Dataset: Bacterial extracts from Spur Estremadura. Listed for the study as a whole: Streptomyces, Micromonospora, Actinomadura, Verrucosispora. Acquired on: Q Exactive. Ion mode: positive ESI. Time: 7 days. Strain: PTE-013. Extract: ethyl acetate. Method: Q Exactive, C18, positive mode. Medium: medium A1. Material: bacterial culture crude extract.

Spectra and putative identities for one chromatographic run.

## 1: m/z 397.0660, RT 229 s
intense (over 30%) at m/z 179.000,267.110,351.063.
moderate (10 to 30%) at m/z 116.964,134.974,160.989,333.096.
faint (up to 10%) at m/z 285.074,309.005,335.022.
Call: Unassigned.

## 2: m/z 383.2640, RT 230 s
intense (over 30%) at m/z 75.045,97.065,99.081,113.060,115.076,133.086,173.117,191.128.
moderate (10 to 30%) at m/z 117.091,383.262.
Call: Fragment formulas: 133.086 C6H13O3+, 115.076 C6H11O2+. Likely formula C18H38O8 ([M+H]+, ion C18H39O8+). Class: Organooxygen compounds. Confidence 0.94.

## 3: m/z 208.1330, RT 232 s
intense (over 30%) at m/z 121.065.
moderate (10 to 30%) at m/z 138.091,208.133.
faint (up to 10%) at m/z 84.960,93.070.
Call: Fragments: 138.091 C8H12NO+, 121.065 C8H9O+. The ion is C12H18NO2+. Class: Phenols. Confidence 1.00.

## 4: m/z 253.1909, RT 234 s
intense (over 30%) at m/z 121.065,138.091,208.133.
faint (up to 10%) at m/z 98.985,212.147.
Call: Fragment formulas: 208.133 C12H18NO2+, 138.091 C8H12NO+, 121.065 C8H9O+. The ion is C14H25N2O2+. Class: Phenols. Confidence 1.00.

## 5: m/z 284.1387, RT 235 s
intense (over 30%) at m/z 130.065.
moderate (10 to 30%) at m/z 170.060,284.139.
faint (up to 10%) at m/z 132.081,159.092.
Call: Characteristic ions: 130.065 indolylmethyl (quinolinium). Level 2: cyclo(L-Trp-L-Pro) | C16H17N3O2 | [M+H]+ | N12CCCC1C(=O)NC(Cc1c[nH]c3ccccc13)C2=O. Belongs to Organic acids and derivatives > Carboxylic acids and derivatives.

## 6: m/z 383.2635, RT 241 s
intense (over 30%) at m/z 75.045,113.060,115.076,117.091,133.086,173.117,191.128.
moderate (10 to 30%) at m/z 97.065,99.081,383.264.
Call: Peaks explained: 191.128 C9H19O4+, 173.117 C9H17O3+, 133.086 C6H13O3+, 117.091 C6H13O2+, 115.076 C6H11O2+, 75.045 C3H7O2+. The ion is C18H39O8+. Class: Organooxygen compounds. Confidence 0.95.

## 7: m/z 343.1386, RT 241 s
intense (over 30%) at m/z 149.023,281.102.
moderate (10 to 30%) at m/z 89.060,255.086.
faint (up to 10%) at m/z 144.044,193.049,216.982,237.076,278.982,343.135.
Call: Assigned ions: 281.102 C14H17O6+, 255.086 C12H15O6+, 237.076 C12H13O5+, 193.049 C10H9O4+, 149.023 C8H5O3+, 89.060 C4H9O2+. Likely formula C16H22O8 ([M+H]+, ion C16H23O8+). Class: Benzene and substituted derivatives. Confidence 0.93.
Structure candidates for C16H22O8 [M+H]+, most likely first: 11% bis[2-(2-hydroxyethoxy)ethyl] benzene-1,3-dicarboxylate, O=C(OCCOCCO)c1cccc(C(=O)OCCOCCO)c1; 10% bis[2-(2-hydroxyethoxy)ethyl] benzene-1,4-dicarboxylate, O=C(OCCOCCO)c1ccc(C(=O)OCCOCCO)cc1; 79% not listed

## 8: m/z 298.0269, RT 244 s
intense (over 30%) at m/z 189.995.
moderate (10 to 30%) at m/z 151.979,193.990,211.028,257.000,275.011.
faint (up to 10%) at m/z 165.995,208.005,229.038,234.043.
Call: No annotation.

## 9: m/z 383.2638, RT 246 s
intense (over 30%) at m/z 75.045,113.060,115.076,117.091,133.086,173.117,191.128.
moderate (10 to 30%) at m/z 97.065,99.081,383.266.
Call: Assigned ions: 133.086 C6H13O3+, 75.045 C3H7O2+. Likely formula C18H38O8 ([M+H]+, ion C18H39O8+). Class: Organooxygen compounds. Confidence 0.95.

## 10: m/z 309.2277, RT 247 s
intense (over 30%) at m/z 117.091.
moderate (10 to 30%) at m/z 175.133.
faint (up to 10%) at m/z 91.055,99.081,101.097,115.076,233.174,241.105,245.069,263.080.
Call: Fragment formulas: 175.133 C9H19O3+, 117.091 C6H13O2+, 115.076 C6H11O2+, 99.081 C6H11O+. Likely formula C15H32O6 ([M+H]+, ion C15H33O6+). Class: Organooxygen compounds. Confidence 0.98.
Structure candidates for C15H32O6 [M+H]+, most likely first: 20% PPG (5), CC(O)COC(C)COC(C)COC(C)COC(C)CO; 10% OCCCOCCCOCCCOCCCOCCCO; 8% CC(O)COCC(C)OC(C)COCC(C)OC(C)CO; 5% CC(O)COC(C)COCC(C)OCC(C)OCC(C)O; 3% CC(O)COCC(C)OCC(C)OCC(C)OCC(C)O (in silico); 54% not listed

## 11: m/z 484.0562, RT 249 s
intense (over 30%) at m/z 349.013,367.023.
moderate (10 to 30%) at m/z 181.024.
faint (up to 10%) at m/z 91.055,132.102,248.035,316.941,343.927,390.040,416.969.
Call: Unassigned.

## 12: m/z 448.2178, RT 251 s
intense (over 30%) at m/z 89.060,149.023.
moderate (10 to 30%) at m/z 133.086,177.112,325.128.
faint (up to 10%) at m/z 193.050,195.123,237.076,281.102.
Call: Main product ions: 149.023 C8H5O3+, 133.086 C6H13O3+, 89.060 C4H9O2+. Likely formula C20H30O10 ([M+NH4]+, ion C20H34NO10+). Class: Benzene and substituted derivatives. Confidence 0.99.
Structure candidates for C20H30O10 [M+NH4]+, most likely first: 43% O=C(OCCOCCOCCO)c1ccccc1C(=O)OCCOCCOCCO; 6% O=C(OCCOCCOCCO)c1ccc(C(=O)OCCOCCOCCO)cc1; 5% O=C(OCCOCCO)c1ccccc1C(=O)OCCOCCOCCOCCO (in silico); 46% not listed

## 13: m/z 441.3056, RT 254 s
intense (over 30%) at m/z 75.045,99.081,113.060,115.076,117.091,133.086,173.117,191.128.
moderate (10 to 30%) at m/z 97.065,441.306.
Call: Peaks explained: 173.117 C9H17O3+, 133.086 C6H13O3+, 115.076 C6H11O2+, 75.045 C3H7O2+. Likely formula C21H44O9 ([M+H]+, ion C21H45O9+). Class: Organooxygen compounds. Confidence 0.98.

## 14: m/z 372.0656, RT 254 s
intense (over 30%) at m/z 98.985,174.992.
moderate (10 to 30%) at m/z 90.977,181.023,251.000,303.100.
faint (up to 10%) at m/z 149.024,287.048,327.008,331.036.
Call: No annotation.

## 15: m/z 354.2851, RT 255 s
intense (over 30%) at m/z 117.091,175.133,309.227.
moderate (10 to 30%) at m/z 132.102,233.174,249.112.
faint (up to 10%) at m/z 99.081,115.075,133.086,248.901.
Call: Assigned ions: 309.227 C15H33O6+, 117.091 C6H13O2+. Likely formula C17H36O6 ([M+NH4]+, ion C17H40NO6+). Class: Organooxygen compounds. Confidence 0.95.
Structure candidates for C17H36O6 [M+NH4]+, most likely first: 43% CCOCC(C)OCC(C)OCC(C)OCC(C)OCC(C)O; 11% CCOC(C)COC(C)COC(C)COC(C)COC(C)CO; 3% CCOCCCOCCCOCCCOCCCOCCCO (in silico); 43% not listed

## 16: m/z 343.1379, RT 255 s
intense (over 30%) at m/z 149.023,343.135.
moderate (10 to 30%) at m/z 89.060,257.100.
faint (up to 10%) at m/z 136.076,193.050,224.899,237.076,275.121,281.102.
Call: Peaks explained: 281.102 C14H17O6+, 237.076 C12H13O5+, 149.023 C8H5O3+, 89.060 C4H9O2+. Likely formula C16H22O8 ([M+H]+, ion C16H23O8+). Class: Benzene and substituted derivatives. Confidence 0.96.
Structure candidates for C16H22O8 [M+H]+, most likely first: 25% bis[2-(2-hydroxyethoxy)ethyl] benzene-1,2-dicarboxylate, O=C(OCCOCCO)c1ccccc1C(=O)OCCOCCO; 75% not listed

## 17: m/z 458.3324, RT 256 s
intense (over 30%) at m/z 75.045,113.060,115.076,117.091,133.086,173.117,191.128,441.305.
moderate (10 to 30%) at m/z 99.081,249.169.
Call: Likely formula C21H44O9 ([M+NH4]+, ion C21H48NO9+). Class: Organooxygen compounds. Confidence 0.99.

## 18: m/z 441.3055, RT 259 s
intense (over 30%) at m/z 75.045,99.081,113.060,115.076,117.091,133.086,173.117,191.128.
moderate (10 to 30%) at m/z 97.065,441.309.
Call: Likely formula C21H44O9 ([M+H]+, ion C21H45O9+). Class: Organooxygen compounds. Confidence 0.98.

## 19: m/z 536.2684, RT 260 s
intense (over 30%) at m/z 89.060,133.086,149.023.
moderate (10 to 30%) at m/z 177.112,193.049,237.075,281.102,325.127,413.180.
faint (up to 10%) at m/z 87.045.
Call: Fragments: 149.023 C8H5O3+, 133.086 C6H13O3+, 89.060 C4H9O2+. Likely formula C24H38O12 ([M+NH4]+, ion C24H42NO12+). Class: Benzene and substituted derivatives. Confidence 0.99.
Structure candidates for C24H38O12 [M+NH4]+, most likely first: 16% O=C(O)c1ccccc1C(=O)OCCOCCOCCOCCOCCOCCOCCOCCO (in silico); 3% O=C(OCCOCCOCCOCCO)c1ccccc1C(=O)OCCOCCOCCOCCO; 81% not listed

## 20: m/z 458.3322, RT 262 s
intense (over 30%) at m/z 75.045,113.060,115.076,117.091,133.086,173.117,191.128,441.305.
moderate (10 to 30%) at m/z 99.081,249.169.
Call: Assigned ions: 441.305 C21H45O9+, 191.128 C9H19O4+, 173.117 C9H17O3+, 133.086 C6H13O3+, 115.076 C6H11O2+, 75.045 C3H7O2+. Likely formula C21H44O9 ([M+NH4]+, ion C21H48NO9+). Class: Organooxygen compounds. Confidence 0.99.

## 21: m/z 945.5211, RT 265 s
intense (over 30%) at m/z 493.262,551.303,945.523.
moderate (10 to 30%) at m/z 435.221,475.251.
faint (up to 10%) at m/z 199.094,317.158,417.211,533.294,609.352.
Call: No annotation.

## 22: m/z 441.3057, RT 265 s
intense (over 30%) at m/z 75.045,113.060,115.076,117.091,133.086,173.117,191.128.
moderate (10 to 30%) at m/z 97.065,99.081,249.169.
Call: Fragments: 133.086 C6H13O3+, 115.076 C6H11O2+, 75.045 C3H7O2+. Likely formula C21H44O9 ([M+H]+, ion C21H45O9+). Class: Organooxygen compounds. Confidence 0.98.

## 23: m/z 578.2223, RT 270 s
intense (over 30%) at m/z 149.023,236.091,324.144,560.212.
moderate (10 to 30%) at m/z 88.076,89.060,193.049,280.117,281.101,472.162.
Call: Main product ions: 560.212 C28H34NO11+, 324.144 C16H22NO6+, 236.091 C12H14NO4+, 149.023 C8H5O3+. Likely formula C28H35NO12 ([M+H]+, ion C28H36NO12+). Class: Benzene and substituted derivatives. Confidence 0.98.

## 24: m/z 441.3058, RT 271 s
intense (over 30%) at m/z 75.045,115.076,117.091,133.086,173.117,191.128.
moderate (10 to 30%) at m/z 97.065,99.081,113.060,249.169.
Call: Peaks explained: 133.086 C6H13O3+, 115.076 C6H11O2+, 75.045 C3H7O2+. Likely formula C21H44O9 ([M+H]+, ion C21H45O9+). Class: Organooxygen compounds. Confidence 0.98.

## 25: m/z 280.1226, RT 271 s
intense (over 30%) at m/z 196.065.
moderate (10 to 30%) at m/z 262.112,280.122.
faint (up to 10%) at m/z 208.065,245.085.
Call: Main product ions: 262.112 C12H16N5S+, 245.085 C12H13N4S+, 196.065 C7H10N5S+. Likely formula C12H17N5OS ([M+H]+, ion C12H18N5OS+). Confidence 0.97.
Structure candidates for C12H17N5OS [M+H]+, most likely first: 19% CSc1nc(NCC=C(C)CO)c2c(ncn2C)n1; 6% CSc1nc(NCC=C(C)CO)c2ncn(C)c2n1 (in silico); 4% CSc1nc(N(C)CC=C(C)CO)c2[nH]cnc2n1 (in silico); 71% not listed

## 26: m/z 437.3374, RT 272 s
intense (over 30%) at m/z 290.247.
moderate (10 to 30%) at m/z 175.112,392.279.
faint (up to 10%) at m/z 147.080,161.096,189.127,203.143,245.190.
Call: Fragment formulas: 392.279 C23H38NO4+, 290.247 C19H32NO+, 175.112 C12H15O+. Formula only (level 4): C25H44N2O4, [M+H]+.

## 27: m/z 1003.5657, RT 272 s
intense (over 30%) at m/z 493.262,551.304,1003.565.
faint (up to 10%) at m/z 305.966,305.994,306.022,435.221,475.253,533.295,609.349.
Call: Unassigned.

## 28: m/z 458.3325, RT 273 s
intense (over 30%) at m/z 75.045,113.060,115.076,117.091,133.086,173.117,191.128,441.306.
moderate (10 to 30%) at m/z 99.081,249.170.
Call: Assigned ions: 441.306 C21H45O9+, 191.128 C9H19O4+, 173.117 C9H17O3+, 133.086 C6H13O3+, 115.076 C6H11O2+, 75.045 C3H7O2+. Likely formula C21H44O9 ([M+NH4]+, ion C21H48NO9+). Class: Organooxygen compounds. Confidence 0.99.

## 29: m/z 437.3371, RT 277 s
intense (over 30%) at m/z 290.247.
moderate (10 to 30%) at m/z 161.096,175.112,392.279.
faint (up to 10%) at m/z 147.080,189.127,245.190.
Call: Main product ions: 392.279 C23H38NO4+, 290.247 C19H32NO+, 161.096 C11H13O+. Formula C25H44N2O4 ([M+H]+), rings plus double bonds: 5. No structure assigned.

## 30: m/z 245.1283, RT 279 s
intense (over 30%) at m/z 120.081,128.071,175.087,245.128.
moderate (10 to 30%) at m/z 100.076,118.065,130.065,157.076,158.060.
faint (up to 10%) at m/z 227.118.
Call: The ion is C14H17N2O2+. Confidence 1.00.

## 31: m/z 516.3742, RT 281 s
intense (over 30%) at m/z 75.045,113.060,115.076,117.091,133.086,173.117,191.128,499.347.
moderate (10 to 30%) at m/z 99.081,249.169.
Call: Main product ions: 191.128 C9H19O4+, 173.117 C9H17O3+, 133.086 C6H13O3+, 117.091 C6H13O2+, 115.076 C6H11O2+, 75.045 C3H7O2+. Likely formula C24H50O10 ([M+NH4]+, ion C24H54NO10+). Confidence 0.96.

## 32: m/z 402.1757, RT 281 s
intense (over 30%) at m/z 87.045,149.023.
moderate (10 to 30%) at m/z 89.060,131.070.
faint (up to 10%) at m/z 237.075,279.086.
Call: Assigned ions: 149.023 C8H5O3+, 131.070 C6H11O3+, 87.045 C4H7O2+. Likely formula C18H24O9 ([M+NH4]+, ion C18H28NO9+). Class: Benzene and substituted derivatives. Confidence 1.00.
Structure candidates for C18H24O9 [M+NH4]+, most likely first: 20% CC(=O)OCCOCCOC(=O)c1ccccc1C(=O)OCCOCCO (in silico); 80% not listed

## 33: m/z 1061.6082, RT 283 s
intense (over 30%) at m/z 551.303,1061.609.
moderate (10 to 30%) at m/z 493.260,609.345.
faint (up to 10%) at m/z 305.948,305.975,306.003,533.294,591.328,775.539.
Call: Unassigned.

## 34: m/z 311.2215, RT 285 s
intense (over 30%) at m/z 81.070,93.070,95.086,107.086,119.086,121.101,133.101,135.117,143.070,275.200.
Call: Peaks explained: 143.070 C7H11O3+, 135.117 C10H15+, 95.086 C7H11+. The ion is C18H31O4+. Class: Fatty Acyls. Confidence 1.00.

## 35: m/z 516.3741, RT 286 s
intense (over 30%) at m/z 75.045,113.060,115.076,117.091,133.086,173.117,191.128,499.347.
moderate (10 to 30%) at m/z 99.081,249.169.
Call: Fragments: 133.086 C6H13O3+, 115.076 C6H11O2+. Likely formula C24H50O10 ([M+NH4]+, ion C24H54NO10+). Confidence 0.96.

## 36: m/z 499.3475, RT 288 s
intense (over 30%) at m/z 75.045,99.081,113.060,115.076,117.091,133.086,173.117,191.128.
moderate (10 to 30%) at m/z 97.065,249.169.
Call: Peaks explained: 173.117 C9H17O3+, 133.086 C6H13O3+, 115.076 C6H11O2+, 75.045 C3H7O2+. Likely formula C24H50O10 ([M+H]+, ion C24H51O10+). Confidence 0.91.

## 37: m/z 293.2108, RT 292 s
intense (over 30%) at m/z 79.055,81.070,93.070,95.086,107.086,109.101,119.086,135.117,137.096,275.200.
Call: Main product ions: 275.200 C18H27O2+, 137.096 C9H13O+, 135.117 C10H15+, 119.086 C9H11+, 95.086 C7H11+, 93.070 C7H9+. The ion is C18H29O3+. Confidence 1.00.

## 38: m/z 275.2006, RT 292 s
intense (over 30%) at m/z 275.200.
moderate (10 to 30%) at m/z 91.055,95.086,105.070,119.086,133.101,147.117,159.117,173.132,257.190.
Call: Fragments: 133.101 C10H13+, 105.070 C8H9+. The ion is C18H27O2+. Class: Fatty Acyls. Confidence 1.00.
